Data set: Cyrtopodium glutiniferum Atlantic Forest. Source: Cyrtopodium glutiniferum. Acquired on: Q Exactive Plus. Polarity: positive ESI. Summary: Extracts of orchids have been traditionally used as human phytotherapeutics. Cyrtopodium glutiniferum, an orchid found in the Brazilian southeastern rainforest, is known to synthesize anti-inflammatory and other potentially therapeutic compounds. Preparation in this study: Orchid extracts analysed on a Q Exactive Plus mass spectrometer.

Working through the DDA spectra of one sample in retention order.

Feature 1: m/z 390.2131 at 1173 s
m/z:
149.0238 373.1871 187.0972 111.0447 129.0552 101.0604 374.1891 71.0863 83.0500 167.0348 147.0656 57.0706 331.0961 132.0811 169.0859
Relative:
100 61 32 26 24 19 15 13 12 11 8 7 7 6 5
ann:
[C8H5O3+] [C18H29O8+ (NH3 lost)] [C9H15O4+] [C6H7O2+] [C6H9O3+] [C5H9O2+] - [C5H11+] [C5H7O+] [C8H7O4+] [C6H11O4+] [C4H9+] - - -
Result: Likely formula C18H28O8 ([M+NH4]+, ion C18H32NO8+).

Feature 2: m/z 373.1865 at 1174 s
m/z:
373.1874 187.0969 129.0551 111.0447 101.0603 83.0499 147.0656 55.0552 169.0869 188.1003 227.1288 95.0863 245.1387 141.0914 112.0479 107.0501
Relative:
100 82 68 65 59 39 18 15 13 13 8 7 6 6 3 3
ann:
[C18H29O8+ precursor] [C9H15O4+] [C6H9O3+] [C6H7O2+] [C5H9O2+] [C5H7O+] [C6H11O4+] [C4H7+] [C9H13O3+] - [C12H19O4+] [C7H11+] - [C8H13O2+] - -
Result: Ion formula C18H29O8+; adduct and structure open.

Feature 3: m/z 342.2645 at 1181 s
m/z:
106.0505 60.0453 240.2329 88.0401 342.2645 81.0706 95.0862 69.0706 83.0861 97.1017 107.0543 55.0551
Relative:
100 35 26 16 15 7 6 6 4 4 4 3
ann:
[C3H8NO3+] [C2H6NO+] [C15H30NO+] [C3H6NO2+] [C19H36NO4+ precursor] [C6H9+] [C7H11+] [C5H9+] [C6H11+] - - -
Result: Ion formula C19H36NO4+; adduct and structure open. Likely class: Carboxylic acids and derivatives.

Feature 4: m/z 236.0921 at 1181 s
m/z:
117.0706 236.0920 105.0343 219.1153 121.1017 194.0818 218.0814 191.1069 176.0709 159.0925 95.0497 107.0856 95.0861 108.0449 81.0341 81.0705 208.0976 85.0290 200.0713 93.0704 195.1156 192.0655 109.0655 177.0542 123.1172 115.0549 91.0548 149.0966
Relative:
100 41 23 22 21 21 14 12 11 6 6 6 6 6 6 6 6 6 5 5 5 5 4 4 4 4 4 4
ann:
[C9H9+] [C12H14NO4+ precursor] [C7H5O+] - [C9H13+] [C10H12NO3+ (C2H2O lost)] [C12H12NO3+ (H2O lost)] - [C10H10NO2+ (C2H4O2 lost)] - [C6H7O+] [C8H11+] [C7H11+] [C6H6NO+] [C5H5O+] [C6H9+] [C11H14NO3+ (CO lost)] [C4H5O2+] [C12H10NO2+ (2 H2O lost)] [C7H9+] - - [C7H9O+] - - [C9H7+] [C7H7+] [C10H13O+ (C2HNO3 lost)]
Result: Ion formula C12H14NO4+; adduct and structure open.

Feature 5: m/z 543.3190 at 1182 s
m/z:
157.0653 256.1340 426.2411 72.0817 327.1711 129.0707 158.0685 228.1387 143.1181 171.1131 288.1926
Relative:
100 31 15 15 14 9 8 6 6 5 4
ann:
[C11H9O+] [C16H18NO2+] [C24H32N3O4+] [C4H10N+] - [C10H9+] - [C15H18NO+] [C7H15N2O+] [C8H15N2O2+] -
Result: Likely formula C29H42N4O6 ([M+H]+, ion C29H43N4O6+).
Structure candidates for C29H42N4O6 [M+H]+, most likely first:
  Arthroamide, CC1NC(=O)C(C(C)C)NC(=O)CC(C=Cc2ccccc2)OC(=O)C(C(C)C)NC(=O)C(C(C)C)NC1=O (18%)
  CC(NC(=O)C(NC(=O)C=CC=Cc1ccccc1)C(C)C)C(=O)NC(C(=O)NC(C(=O)O)C(C)C)C(C)C (in silico) (8%)
  other (74%)

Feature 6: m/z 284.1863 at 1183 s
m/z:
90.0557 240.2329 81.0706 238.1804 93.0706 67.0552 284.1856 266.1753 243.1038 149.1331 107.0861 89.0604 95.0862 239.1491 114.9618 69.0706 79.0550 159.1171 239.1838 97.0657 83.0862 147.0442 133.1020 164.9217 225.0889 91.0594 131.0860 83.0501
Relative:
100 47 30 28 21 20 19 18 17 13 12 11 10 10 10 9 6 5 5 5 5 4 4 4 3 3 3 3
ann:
[C3H8NO2+] - [C6H9+] - [C7H9+] [C5H7+] [C15H26NO4+ precursor] - - [C11H17+] [C8H11+] - [C7H11+] - - [C5H9+] [C6H7+] [C12H15+] - [C6H9O+] [C6H11+] [C9H7O2+] [C10H13+] - - - - -
Result: Ion formula C15H26NO4+; adduct and structure open. Likely class: Carboxylic acids and derivatives.

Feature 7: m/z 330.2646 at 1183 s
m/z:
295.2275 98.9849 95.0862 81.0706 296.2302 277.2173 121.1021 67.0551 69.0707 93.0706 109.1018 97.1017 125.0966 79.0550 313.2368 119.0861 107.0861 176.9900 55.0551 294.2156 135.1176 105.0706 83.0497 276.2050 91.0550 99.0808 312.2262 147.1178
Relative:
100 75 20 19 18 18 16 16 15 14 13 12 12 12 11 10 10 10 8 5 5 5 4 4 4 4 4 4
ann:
[C18H31O3+ (H2O + NH3 lost)] - [C7H11+] [C6H9+] - [C18H29O2+ (2 H2O + NH3 lost)] [C9H13+] [C5H7+] [C5H9+] [C7H9+] [C8H13+] [C7H13+] [C8H13O+] [C6H7+] - [C9H11+] [C8H11+] - [C4H7+] - [C10H15+] [C8H9+] [C5H7O+] - [C7H7+] [C6H11O+] - [C11H15+]
Result: Likely formula C18H32O4 ([M+NH4]+, ion C18H36NO4+).

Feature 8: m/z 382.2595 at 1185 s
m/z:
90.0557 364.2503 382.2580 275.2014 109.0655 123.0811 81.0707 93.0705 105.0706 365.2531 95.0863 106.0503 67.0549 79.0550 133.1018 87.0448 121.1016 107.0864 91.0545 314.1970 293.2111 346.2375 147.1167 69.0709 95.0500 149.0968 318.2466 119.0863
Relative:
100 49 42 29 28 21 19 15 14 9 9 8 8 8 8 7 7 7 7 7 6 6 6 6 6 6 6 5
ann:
[C3H8NO2+] [C21H34NO4+ (H2O lost)] [C21H36NO5+ precursor] [C18H27O2+] [C7H9O+] [C8H11O+] [C6H9+] [C7H9+] [C8H9+] - [C7H11+] [C3H8NO3+] [C5H7+] [C6H7+] [C10H13+] [C4H7O2+] [C9H13+] [C8H11+] [C7H7+] [C16H28NO5+ (C5H8 lost)] - - [C11H15+] [C5H9+] [C6H7O+] [C10H13O+] - [C9H11+]
Result: Likely formula C21H35NO5 ([M+H]+, ion C21H36NO5+).
